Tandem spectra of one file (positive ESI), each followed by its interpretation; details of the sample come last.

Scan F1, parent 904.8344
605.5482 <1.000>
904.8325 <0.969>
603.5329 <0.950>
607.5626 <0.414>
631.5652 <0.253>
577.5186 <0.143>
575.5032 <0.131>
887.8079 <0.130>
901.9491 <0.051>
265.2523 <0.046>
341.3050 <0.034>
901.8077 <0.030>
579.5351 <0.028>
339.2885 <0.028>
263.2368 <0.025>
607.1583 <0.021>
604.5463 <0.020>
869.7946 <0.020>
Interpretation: Main product ions: 607.5626 C39H75O4+, 605.5482 C39H73O4+, 603.5329 C39H71O4+. Level 3: TG 54:2 | C57H106O6 | [M+NH4]+. RT = 649 s

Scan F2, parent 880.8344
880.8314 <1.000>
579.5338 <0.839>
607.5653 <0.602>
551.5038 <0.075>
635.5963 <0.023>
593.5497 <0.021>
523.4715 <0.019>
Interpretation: triacylglycerol; TG 52:0; C55H106O6; [M+NH4]+. RT = 660 s

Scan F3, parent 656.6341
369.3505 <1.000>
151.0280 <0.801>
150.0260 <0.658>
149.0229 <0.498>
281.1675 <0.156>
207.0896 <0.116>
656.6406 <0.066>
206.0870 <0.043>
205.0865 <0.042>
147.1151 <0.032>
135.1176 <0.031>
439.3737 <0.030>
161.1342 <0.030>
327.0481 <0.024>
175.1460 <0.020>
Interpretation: Fragments are those of a cholesteryl ester. Mass fits CE 17:0, C44H78O2, as [M+NH4]+. RT = 667 s

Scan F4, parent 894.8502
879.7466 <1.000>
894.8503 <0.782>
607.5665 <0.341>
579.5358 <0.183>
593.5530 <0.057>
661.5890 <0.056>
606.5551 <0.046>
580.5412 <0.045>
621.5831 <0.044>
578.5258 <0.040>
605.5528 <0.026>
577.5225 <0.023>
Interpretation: triacylglycerol; TG 53:0; C56H108O6; [M+NH4]+. RT = 668 s

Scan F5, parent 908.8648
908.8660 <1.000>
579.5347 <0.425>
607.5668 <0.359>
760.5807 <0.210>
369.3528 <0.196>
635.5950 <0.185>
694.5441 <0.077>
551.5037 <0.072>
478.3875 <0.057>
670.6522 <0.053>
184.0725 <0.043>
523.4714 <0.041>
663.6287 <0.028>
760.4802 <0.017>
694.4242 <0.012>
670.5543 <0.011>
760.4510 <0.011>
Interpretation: [M+NH4]+ of TG 54:0, C57H110O6 (rule-based lipid annotation). RT = 676 s

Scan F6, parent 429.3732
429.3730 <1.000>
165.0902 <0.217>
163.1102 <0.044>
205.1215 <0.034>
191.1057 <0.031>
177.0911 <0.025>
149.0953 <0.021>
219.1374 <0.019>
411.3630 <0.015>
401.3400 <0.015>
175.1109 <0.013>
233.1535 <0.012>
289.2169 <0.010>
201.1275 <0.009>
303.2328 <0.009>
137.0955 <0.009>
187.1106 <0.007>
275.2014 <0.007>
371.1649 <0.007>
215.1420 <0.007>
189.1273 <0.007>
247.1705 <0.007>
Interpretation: Assigned ions: 205.1215 C13H17O2+, 191.1057 C12H15O2+, 177.0911 C11H13O2+, 165.0902 C10H13O2+. Ion formula C29H49O2+; adduct and structure open. Likely class: Prenol lipids. (p = 0.99). RT = 712 s

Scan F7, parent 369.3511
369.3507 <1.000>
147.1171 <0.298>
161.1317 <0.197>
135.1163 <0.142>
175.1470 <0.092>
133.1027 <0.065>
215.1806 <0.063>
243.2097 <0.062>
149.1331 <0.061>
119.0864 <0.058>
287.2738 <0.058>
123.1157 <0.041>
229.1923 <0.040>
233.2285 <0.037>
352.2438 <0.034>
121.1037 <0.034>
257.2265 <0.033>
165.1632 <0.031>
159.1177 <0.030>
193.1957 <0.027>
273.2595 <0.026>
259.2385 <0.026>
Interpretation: Peaks explained: 161.1317 C12H17+, 147.1171 C11H15+, 135.1163 C10H15+. Ion formula C27H45+; adduct and structure open. Likely class: Steroids and steroid derivatives. (p = 1.00). RT = 1058 s

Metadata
Run type: pooled QC
Method: QTOF positive mode
Study: Metabolomics Workbench ST000681 - GNPS - Retinal tissue knockout to study efflux of cholesterol (AGCA1/G1 double KO - TY and LysM cre)
Repository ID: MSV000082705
